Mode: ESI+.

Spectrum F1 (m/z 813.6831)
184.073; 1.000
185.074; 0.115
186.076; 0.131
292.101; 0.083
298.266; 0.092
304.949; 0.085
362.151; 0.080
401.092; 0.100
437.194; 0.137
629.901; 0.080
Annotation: SM 42:2;O2, C47H93N2O6P, [M+H]+; sphingomyelin by its class-specific fragments. Only the total of carbons and double bonds is known. RT 387 s.

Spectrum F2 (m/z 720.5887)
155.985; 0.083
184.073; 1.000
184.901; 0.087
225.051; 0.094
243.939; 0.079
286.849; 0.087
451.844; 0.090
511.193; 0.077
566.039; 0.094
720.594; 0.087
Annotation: Level 3: PC O-32:0 | C40H82NO7P | [M+H]+. RT 467 s.
Fragment ions: 155.985 C5H3NO3P+ | 225.051 C7H14O6P+ | 720.594 C40H83NO7P+ precursor

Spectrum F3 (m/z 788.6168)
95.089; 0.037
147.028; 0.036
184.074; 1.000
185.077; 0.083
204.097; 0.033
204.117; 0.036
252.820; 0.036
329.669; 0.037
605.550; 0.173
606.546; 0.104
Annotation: phosphatidylcholine; PC 36:1; C44H86NO8P; [M+H]+. RT 477 s.
Fragment ions: 605.550 C39H73O4+ | 606.546 C38H72NO4+

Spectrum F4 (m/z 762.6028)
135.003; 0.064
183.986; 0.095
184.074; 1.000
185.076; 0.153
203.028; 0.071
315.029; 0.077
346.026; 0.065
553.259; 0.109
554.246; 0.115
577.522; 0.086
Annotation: [M+H]+ of PC 34:0, C42H84NO8P (rule-based lipid annotation). RT 529 s.

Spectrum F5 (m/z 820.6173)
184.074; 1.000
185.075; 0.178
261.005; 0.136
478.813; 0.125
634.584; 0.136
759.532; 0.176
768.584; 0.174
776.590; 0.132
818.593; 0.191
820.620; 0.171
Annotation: Lipid: PC O-40:6 (C48H86NO7P, [M+H]+). RT 533 s.
Fragment ions: 768.584 C48H81O5P+• | 776.590 C46H83NO6P+ (C2H4O lost) | 820.620 C48H87NO7P+ precursor

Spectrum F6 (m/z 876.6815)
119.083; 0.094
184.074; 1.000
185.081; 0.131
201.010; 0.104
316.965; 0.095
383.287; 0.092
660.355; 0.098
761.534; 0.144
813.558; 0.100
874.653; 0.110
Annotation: [M+H]+ of PC O-44:6, C52H94NO7P (rule-based lipid annotation). RT 596 s.
Fragment ions: 185.081 C9H13O4+

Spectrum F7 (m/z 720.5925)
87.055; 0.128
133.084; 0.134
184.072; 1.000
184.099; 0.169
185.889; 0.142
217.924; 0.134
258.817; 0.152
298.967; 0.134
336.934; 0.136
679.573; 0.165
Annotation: [M+H]+ of PC O-32:0, C40H82NO7P (rule-based lipid annotation). RT 603 s.

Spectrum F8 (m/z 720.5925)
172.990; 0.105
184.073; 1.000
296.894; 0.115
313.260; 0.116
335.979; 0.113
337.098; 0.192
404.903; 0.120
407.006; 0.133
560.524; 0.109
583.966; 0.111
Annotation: Level 3: PC O-32:0 | C40H82NO7P | [M+H]+. RT 604 s.

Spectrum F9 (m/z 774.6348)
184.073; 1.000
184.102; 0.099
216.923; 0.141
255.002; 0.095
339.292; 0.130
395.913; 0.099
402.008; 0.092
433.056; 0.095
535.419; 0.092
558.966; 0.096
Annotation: [M+H]+ of PC O-36:1, C44H88NO7P (rule-based lipid annotation). RT 701 s.
Fragment ions: 339.292 C24H37N+•

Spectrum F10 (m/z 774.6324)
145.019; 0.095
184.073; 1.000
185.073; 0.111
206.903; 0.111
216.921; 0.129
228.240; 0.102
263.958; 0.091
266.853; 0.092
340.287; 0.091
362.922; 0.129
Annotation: Level 3: PC O-36:1 | C44H88NO7P | [M+H]+. Sum composition; the individual chains are not resolved. RT 786 s.

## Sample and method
Organism: Homo sapiens
Mass spectrometer: maXis
Study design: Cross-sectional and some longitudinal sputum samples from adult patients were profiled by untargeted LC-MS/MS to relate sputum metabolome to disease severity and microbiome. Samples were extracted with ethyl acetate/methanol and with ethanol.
Sample: material: mouth rinse; method: C18 reversed-phase, positive ESI, maXis qTOF
Data set: Cross Sectional CF Sputum Samples
MassIVE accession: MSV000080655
